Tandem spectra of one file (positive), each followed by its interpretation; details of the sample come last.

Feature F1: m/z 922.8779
up to 5%: 651.5989 / 648.6245 / 635.6021 [C41H79O4+] / 623.5109 / 621.6215 / 621.5768 / 607.5713 / 601.5120 / 593.5562 / 579.5306 / 565.5392 / 565.5068 / 523.4720 [C33H63O4+] / 509.4507 / 495.4368. 5 to 30%: 677.6353 / 663.6230 / 551.5013 [C35H67O4+] / 537.4871 [C34H65O4+]. over 30%: 922.8738 [C58H116NO6+ precursor] / 649.6112 [C42H81O4+].
What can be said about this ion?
Level 4: C58H116NO6+. Observed at 11.5 min.

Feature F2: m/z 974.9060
up to 5%: 957.8956 / 780.5665 / 715.6537 / 703.6629 [C46H87O4+] / 703.6312 / 689.6448 [C45H85O4+] / 687.6375 / 677.6391 / 676.6257 [C43H82NO4+] / 674.6248 [C44H82O4+•] / 673.6106 [C44H81O4+] / 651.6025 / 603.5404 [C39H71O4+] / 579.5260 / 578.5074 / 575.5087 [C37H67O4+] / 575.4856 / 549.4926 [C35H65O4+]. 5 to 30%: 701.6424 [C46H85O4+] / 675.6273 [C44H83O4+] / 577.5217 [C37H69O4+]. over 30%: 974.9031 [C62H120NO6+ precursor].
Identity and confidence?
[M+NH4]+ of TG 59:2, C62H116O6 (rule-based lipid annotation). Only the total of carbons and double bonds is known. Observed at 11.6 min.

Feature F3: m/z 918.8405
up to 5%: 909.7609 / 901.8334 / 652.6459 / 647.5851 / 634.6318 / 633.5920 / 621.5875 / 618.5571 / 613.8845 / 604.5403 / 589.5157 / 577.5152 / 575.5076 / 549.4812. 5 to 30%: 645.5811 [C42H77O4+] / 631.5650 [C41H75O4+] / 617.5485 [C40H73O4+] / 605.5444 / 603.5327 [C39H71O4+] / 591.5359 [C38H71O4+]. over 30%: 918.8421 [C58H112NO6+ precursor] / 619.5644 [C40H75O4+].
What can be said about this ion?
Lipid TG 55:2 (C58H108O6, [M+NH4]+), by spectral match. (triacylglycerol). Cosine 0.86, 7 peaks. Observed at 11.0 min.

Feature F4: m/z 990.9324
up to 5%: 973.0649 / 745.7089 / 719.6885 / 661.6134 [C43H81O4+] / 633.5748 / 551.5011 / 549.4863 [C35H65O4+]. 5 to 30%: 797.0574 / 717.6733 [C47H89O4+] / 691.6579 [C45H87O4+] / 689.6403 / 605.5472 / 603.0258 / 577.5170 [C37H69O4+]. over 30%: 990.9333.
Which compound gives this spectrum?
Level 3: C63H120O6 | [M+NH4]+ | TG 60:1 or isomer. Sum composition; the individual chains are not resolved. Belongs to triacylglycerol. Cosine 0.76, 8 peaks. Observed at 12.0 min.

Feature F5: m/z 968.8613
up to 5%: 951.9233 / 951.8371 [C62H111O6+] / 951.7887 / 886.7769 / 885.8032 [C61H105O3+] / 774.7348 [C50H96NO4+] / 697.6175 [C46H81O4+] / 695.6121 / 695.5739 / 670.6215 / 668.5934 / 647.5992 [C42H79O4+] / 629.5551 [C41H73O4+] / 603.5338 [C39H71O4+] / 603.5154 / 599.5033 [C39H67O4+] / 575.4993 / 573.4897 [C37H65O4+]. 5 to 30%: 671.5880 [C43H77NO4+•] / 669.5819 [C44H77O4+] / 601.5175 [C39H69O4+]. over 30%: 968.8521.
Which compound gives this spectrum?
Precursor ion composition C62H114NO6+; no structure assigned. Observed at 11.1 min.

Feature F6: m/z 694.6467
up to 5%: 370.3589 / 161.1332 / 147.1180. 5 to 30%: 694.6431. over 30%: 579.5331 / 369.3515 [C27H45+].
What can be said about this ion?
[M+NH4]+ of CE 20:2, C47H80O2 (rule-based lipid annotation). Double-bond position and branching are not determined. Observed at 11.1 min.

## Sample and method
Organism or sample type: Homo sapiens
This injection: material: fasted plasma; clinical group: bipolar disorder (type I); method: positive mode QTOF
Dataset: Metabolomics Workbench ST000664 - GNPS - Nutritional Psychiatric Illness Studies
